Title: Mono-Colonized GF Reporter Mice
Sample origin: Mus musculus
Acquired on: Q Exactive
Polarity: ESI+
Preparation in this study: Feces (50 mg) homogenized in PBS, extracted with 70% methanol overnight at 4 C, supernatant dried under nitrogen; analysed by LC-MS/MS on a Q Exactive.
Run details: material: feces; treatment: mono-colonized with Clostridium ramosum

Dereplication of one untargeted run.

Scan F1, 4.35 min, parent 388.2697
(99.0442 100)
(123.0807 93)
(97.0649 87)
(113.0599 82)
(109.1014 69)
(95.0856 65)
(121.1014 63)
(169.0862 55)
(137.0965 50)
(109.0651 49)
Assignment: Composition C20H38NO6+; not identified further. (p = 0.93).
Assigned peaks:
  95.0856 C7H11+
  97.0649 C6H9O+
  99.0442 C5H7O2+
  109.0651 C7H9O+
  109.1014 C8H13+
  113.0599 C6H9O2+
  169.0862 C9H13O3+

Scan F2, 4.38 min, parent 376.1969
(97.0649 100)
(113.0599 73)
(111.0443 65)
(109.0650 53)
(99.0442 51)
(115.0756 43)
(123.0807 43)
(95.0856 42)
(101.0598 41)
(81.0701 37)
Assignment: Likely formula C17H26O8 ([M+NH4]+, ion C17H30NO8+). (p = 0.90).
Assigned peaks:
  81.0701 C6H9+
  95.0856 C7H11+
  97.0649 C6H9O+
  99.0442 C5H7O2+
  101.0598 C5H9O2+
  109.0650 C7H9O+
  111.0443 C6H7O2+
  113.0599 C6H9O2+
  115.0756 C6H11O2+

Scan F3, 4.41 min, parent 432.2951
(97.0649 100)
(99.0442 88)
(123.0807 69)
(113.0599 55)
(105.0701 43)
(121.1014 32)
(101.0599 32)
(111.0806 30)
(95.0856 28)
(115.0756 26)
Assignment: Composition C22H42NO7+; not identified further. (p = 0.93).
Assigned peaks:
  95.0856 C7H11+
  97.0649 C6H9O+
  99.0442 C5H7O2+
  101.0599 C5H9O2+
  105.0701 C8H9+
  111.0806 C7H11O+
  113.0599 C6H9O2+
  115.0756 C6H11O2+

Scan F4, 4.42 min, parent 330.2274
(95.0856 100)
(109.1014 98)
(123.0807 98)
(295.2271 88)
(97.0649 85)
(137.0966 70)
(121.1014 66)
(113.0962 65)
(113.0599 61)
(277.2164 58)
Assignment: Likely formula C17H28O5 ([M+NH4]+, ion C17H32NO5+). (p = 0.95).
Assigned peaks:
  95.0856 C7H11+
  97.0649 C6H9O+
  109.1014 C8H13+
  113.0599 C6H9O2+
  113.0962 C7H13O+

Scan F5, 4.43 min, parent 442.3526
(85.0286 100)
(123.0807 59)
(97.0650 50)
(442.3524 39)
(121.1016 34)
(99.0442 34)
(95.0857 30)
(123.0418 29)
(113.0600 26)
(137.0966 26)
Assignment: [M+H]+ of CAR 18:1;O, C25H47NO5 (rule-based lipid annotation).
Assigned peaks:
  85.0286 C4H5O2+
  95.0857 C7H11+
  97.0650 C6H9O+
  99.0442 C5H7O2+
  113.0600 C6H9O2+
  442.3524 C25H48NO5+ precursor

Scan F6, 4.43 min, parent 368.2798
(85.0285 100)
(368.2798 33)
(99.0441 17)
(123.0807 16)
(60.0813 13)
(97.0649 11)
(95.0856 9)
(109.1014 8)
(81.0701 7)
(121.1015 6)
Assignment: Composition C21H38NO4+; not identified further. Likely class: Fatty Acyls. (p = 1.00).
Assigned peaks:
  60.0813 C3H10N+
  81.0701 C6H9+
  85.0285 C4H5O2+
  95.0856 C7H11+
  97.0649 C6H9O+
  99.0441 C5H7O2+
  109.1014 C8H13+
  368.2798 C21H38NO4+ precursor

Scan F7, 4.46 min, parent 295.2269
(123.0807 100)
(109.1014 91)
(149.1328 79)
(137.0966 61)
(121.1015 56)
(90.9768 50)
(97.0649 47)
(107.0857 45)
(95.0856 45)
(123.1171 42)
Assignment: Composition C18H31O3+; not identified further. (p = 1.00).
Assigned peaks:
  95.0856 C7H11+
  97.0649 C6H9O+
  107.0857 C8H11+
  109.1014 C8H13+
  123.1171 C9H15+
  149.1328 C11H17+

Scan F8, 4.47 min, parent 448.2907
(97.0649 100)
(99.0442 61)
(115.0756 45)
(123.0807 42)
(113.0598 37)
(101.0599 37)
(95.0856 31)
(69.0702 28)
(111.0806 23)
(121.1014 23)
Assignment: Likely formula C22H38O8 ([M+NH4]+, ion C22H42NO8+). (p = 0.95).
Assigned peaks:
  69.0702 C5H9+
  95.0856 C7H11+
  97.0649 C6H9O+
  99.0442 C5H7O2+
  101.0599 C5H9O2+
  111.0806 C7H11O+
  113.0598 C6H9O2+
  115.0756 C6H11O2+

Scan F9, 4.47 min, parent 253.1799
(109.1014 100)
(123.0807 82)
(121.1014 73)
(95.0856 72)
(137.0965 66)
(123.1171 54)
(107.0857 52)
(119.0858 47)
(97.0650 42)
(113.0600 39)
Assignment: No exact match. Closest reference: 5-hydroxyculmorin, CC1(C)C(O)CCC2(C)C3C(O)CC2(C)C(O)C31 ([M+H-H2O]+ 237.1849), shifted by +15.9949 (+O). That gives C15H25O3+. The scaffold is a hypothesis.
Assigned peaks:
  95.0856 C7H11+
  97.0650 C6H9O+
  107.0857 C8H11+
  109.1014 C8H13+
  113.0600 C6H9O2+
  119.0858 C9H11+
  123.1171 C9H15+

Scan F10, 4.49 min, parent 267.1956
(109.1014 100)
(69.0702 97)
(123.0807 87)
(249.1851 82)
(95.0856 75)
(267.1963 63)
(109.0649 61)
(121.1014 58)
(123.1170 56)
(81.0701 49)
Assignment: Composition C16H27O3+; not identified further. (p = 0.98).
Assigned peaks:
  69.0702 C5H9+
  81.0701 C6H9+
  95.0856 C7H11+
  109.0649 C7H9O+
  109.1014 C8H13+
  123.1170 C9H15+
  249.1851 C16H25O2+ loss of H2O
  267.1963 C16H27O3+ precursor

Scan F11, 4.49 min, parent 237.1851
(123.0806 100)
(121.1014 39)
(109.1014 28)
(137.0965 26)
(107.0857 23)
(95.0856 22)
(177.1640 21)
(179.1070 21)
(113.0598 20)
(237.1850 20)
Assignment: Composition C15H25O2+; not identified further. (p = 1.00).
Assigned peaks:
  95.0856 C7H11+
  107.0857 C8H11+
  109.1014 C8H13+
  113.0598 C6H9O2+
  177.1640 C13H21+ loss of C2H4O2
  179.1070 C11H15O2+ loss of C4H10
  237.1850 C15H25O2+ precursor

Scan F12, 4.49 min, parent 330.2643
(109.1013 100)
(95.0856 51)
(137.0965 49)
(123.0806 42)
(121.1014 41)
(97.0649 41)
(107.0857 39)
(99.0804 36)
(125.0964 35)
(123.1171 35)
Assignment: Composition C18H36NO4+; not identified further. (p = 0.94).
Assigned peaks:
  95.0856 C7H11+
  97.0649 C6H9O+
  99.0804 C6H11O+
  107.0857 C8H11+
  109.1013 C8H13+
  123.1171 C9H15+
  125.0964 C8H13O+

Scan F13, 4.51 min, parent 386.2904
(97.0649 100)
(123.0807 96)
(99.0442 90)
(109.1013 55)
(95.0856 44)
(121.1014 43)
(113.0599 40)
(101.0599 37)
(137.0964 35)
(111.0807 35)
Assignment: Composition C21H40NO5+; not identified further. (p = 0.99).
Assigned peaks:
  95.0856 C7H11+
  97.0649 C6H9O+
  99.0442 C5H7O2+
  101.0599 C5H9O2+
  109.1013 C8H13+
  111.0807 C7H11O+
  113.0599 C6H9O2+

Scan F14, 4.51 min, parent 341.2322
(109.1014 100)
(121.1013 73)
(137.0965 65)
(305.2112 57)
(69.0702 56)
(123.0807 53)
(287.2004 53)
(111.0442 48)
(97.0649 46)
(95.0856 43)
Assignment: Composition C19H33O5+; not identified further. (p = 0.99).
Assigned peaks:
  69.0702 C5H9+
  95.0856 C7H11+
  97.0649 C6H9O+
  109.1014 C8H13+
  111.0442 C6H7O2+
  287.2004 C19H27O2+ loss of 3 H2O
  305.2112 C19H29O3+ loss of 2 H2O

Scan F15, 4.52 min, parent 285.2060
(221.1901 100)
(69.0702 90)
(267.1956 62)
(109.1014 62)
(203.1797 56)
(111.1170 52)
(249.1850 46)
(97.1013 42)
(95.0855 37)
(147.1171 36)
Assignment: Composition C16H29O4+; not identified further. (p = 0.99).
Assigned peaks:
  69.0702 C5H9+
  95.0855 C7H11+
  97.1013 C7H13+
  109.1014 C8H13+
  111.1170 C8H15+
  147.1171 C11H15+
  203.1797 C15H23+ loss of CH6O4
  221.1901 C15H25O+ loss of CH2O2 + H2O
  249.1850 C16H25O2+ loss of 2 H2O
  267.1956 C16H27O3+ loss of H2O

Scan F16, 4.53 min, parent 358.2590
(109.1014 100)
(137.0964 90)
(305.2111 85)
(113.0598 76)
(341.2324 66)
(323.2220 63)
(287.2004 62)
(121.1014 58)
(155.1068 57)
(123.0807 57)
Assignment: Composition C19H36NO5+; not identified further. (p = 1.00).
Assigned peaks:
  109.1014 C8H13+
  113.0598 C6H9O2+
  155.1068 C9H15O2+
  287.2004 C19H27O2+ loss of H9NO3
  305.2111 C19H29O3+ loss of 2 H2O + NH3
  323.2220 C19H31O4+ loss of H2O + NH3
  341.2324 C19H33O5+ loss of NH3

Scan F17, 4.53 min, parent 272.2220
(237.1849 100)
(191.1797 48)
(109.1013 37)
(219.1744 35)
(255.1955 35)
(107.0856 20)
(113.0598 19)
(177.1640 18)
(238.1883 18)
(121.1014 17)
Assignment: Likely formula C15H26O3 ([M+NH4]+, ion C15H30NO3+). (p = 0.99).
Assigned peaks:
  107.0856 C8H11+
  109.1013 C8H13+
  113.0598 C6H9O2+
  177.1640 C13H21+ loss of C2H9NO3
  191.1797 C14H23+ loss of CH7NO3
  219.1744 C15H23O+ loss of 2 H2O + NH3
  237.1849 C15H25O2+ loss of H2O + NH3
  255.1955 C15H27O3+ loss of NH3

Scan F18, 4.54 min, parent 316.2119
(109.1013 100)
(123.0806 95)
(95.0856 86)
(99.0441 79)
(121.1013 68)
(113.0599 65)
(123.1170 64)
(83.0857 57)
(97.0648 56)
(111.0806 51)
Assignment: Best ion formula, uncertain: C16H30NO5+. (p = 0.88).
Assigned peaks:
  83.0857 C6H11+
  95.0856 C7H11+
  97.0648 C6H9O+
  99.0441 C5H7O2+
  109.1013 C8H13+
  111.0806 C7H11O+
  113.0599 C6H9O2+
  123.1170 C9H15+

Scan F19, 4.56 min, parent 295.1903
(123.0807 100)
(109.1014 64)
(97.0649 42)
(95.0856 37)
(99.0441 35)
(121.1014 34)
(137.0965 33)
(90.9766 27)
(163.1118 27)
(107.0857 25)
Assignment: Composition C17H27O4+; not identified further. (p = 0.99).
Assigned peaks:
  95.0856 C7H11+
  97.0649 C6H9O+
  99.0441 C5H7O2+
  107.0857 C8H11+
  109.1014 C8H13+
  163.1118 C11H15O+

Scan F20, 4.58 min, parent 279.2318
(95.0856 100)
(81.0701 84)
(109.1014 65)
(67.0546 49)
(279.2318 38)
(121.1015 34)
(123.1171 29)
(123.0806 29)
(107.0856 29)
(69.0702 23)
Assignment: Composition C18H31O2+; not identified further. (p = 1.00).
Assigned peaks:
  67.0546 C5H7+
  69.0702 C5H9+
  81.0701 C6H9+
  95.0856 C7H11+
  107.0856 C8H11+
  109.1014 C8H13+
  123.1171 C9H15+
  279.2318 C18H31O2+ precursor

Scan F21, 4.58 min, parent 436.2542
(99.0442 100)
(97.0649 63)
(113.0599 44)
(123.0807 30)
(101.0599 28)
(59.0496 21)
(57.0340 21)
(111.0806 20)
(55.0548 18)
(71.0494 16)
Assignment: Likely formula C20H34O9 ([M+NH4]+, ion C20H38NO9+). (p = 0.94).
Assigned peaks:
  55.0548 C4H7+
  57.0340 C3H5O+
  59.0496 C3H7O+
  71.0494 C4H7O+
  97.0649 C6H9O+
  99.0442 C5H7O2+
  101.0599 C5H9O2+
  111.0806 C7H11O+
  113.0599 C6H9O2+

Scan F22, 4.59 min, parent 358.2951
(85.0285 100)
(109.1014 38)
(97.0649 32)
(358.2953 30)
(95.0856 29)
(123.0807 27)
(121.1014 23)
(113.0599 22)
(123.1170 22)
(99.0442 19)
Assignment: Best ion formula, uncertain: C20H40NO4+. (p = 0.61).
Assigned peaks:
  85.0285 C4H5O2+
  95.0856 C7H11+
  97.0649 C6H9O+
  99.0442 C5H7O2+
  109.1014 C8H13+
  113.0599 C6H9O2+
  123.1170 C9H15+
  358.2953 C20H40NO4+ precursor

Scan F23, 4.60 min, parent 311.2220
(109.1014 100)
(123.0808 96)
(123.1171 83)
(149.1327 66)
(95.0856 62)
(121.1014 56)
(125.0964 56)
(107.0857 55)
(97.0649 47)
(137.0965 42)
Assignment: Composition C18H31O4+; not identified further. (p = 1.00).
Assigned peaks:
  95.0856 C7H11+
  97.0649 C6H9O+
  107.0857 C8H11+
  109.1014 C8H13+
  123.1171 C9H15+
  125.0964 C8H13O+
  149.1327 C11H17+

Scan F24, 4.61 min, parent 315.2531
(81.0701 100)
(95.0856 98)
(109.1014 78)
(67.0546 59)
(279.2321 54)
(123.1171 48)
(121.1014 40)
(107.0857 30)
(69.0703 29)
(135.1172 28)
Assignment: Likely formula C18H34O4 ([M+H]+, ion C18H35O4+). (p = 0.80).
Assigned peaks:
  67.0546 C5H7+
  69.0703 C5H9+
  81.0701 C6H9+
  95.0856 C7H11+
  107.0857 C8H11+
  109.1014 C8H13+
  123.1171 C9H15+
  135.1172 C10H15+
  279.2321 C18H31O2+ loss of 2 H2O
Candidates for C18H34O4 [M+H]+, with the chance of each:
  10% 18-hydroxy-(9,10)-epoxy-octadecanoate, O=C(O)CCCCCCCC1OC1CCCCCCCCO
  90% other

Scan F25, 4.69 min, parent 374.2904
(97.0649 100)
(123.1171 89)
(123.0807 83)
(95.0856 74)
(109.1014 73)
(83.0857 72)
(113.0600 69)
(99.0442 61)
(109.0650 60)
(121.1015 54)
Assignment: Likely formula C20H36O5 ([M+NH4]+, ion C20H40NO5+). (p = 0.96).
Assigned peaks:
  83.0857 C6H11+
  95.0856 C7H11+
  97.0649 C6H9O+
  99.0442 C5H7O2+
  109.0650 C7H9O+
  109.1014 C8H13+
  113.0600 C6H9O2+
  123.1171 C9H15+

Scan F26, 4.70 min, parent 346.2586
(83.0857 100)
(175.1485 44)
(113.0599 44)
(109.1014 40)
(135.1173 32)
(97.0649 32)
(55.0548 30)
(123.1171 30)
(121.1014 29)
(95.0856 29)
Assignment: Likely formula C18H32O5 ([M+NH4]+, ion C18H36NO5+). (p = 0.92).
Assigned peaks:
  55.0548 C4H7+
  83.0857 C6H11+
  95.0856 C7H11+
  97.0649 C6H9O+
  109.1014 C8H13+
  113.0599 C6H9O2+
  123.1171 C9H15+
  135.1173 C10H15+
  175.1485 C13H19+

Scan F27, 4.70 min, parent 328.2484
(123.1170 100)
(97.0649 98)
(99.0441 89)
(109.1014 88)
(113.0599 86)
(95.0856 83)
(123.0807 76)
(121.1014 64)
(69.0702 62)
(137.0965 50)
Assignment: Composition C18H34NO4+; not identified further. (p = 1.00).
Assigned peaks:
  69.0702 C5H9+
  95.0856 C7H11+
  97.0649 C6H9O+
  99.0441 C5H7O2+
  109.1014 C8H13+
  113.0599 C6H9O2+
  123.1170 C9H15+

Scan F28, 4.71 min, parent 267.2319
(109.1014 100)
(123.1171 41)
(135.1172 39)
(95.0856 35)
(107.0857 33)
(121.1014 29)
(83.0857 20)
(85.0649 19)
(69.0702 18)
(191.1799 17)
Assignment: Likely formula C17H30O2 ([M+H]+, ion C17H31O2+). (p = 0.80).
Assigned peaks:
  69.0702 C5H9+
  83.0857 C6H11+
  85.0649 C5H9O+
  95.0856 C7H11+
  107.0857 C8H11+
  109.1014 C8H13+
  123.1171 C9H15+
  135.1172 C10H15+
  191.1799 C14H23+ loss of C3H8O2

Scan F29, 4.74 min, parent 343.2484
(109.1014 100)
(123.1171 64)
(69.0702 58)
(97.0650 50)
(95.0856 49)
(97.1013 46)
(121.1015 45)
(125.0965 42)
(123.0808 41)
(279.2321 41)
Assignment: Likely formula C19H34O5 ([M+H]+, ion C19H35O5+). (p = 0.91).
Assigned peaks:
  69.0702 C5H9+
  95.0856 C7H11+
  97.0650 C6H9O+
  97.1013 C7H13+
  109.1014 C8H13+
  123.1171 C9H15+
  125.0965 C8H13O+
  279.2321 C18H31O2+ loss of CH2O2 + H2O
Candidates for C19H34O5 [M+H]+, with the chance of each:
  28% 2,2,14,14-tetramethyl-8-oxopentadecanedioic acid, CC(C)(CCCCCC(=O)CCCCCC(C)(C)C(=O)O)C(=O)O
  72% other

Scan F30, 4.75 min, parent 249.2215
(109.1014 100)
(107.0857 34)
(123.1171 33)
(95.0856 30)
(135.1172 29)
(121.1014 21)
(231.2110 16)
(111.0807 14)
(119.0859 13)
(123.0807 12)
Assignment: Likely formula C17H28O ([M+H]+, ion C17H29O+). (p = 0.77).
Assigned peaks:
  95.0856 C7H11+
  107.0857 C8H11+
  109.1014 C8H13+
  111.0807 C7H11O+
  119.0859 C9H11+
  123.1171 C9H15+
  135.1172 C10H15+
  231.2110 C17H27+ loss of H2O
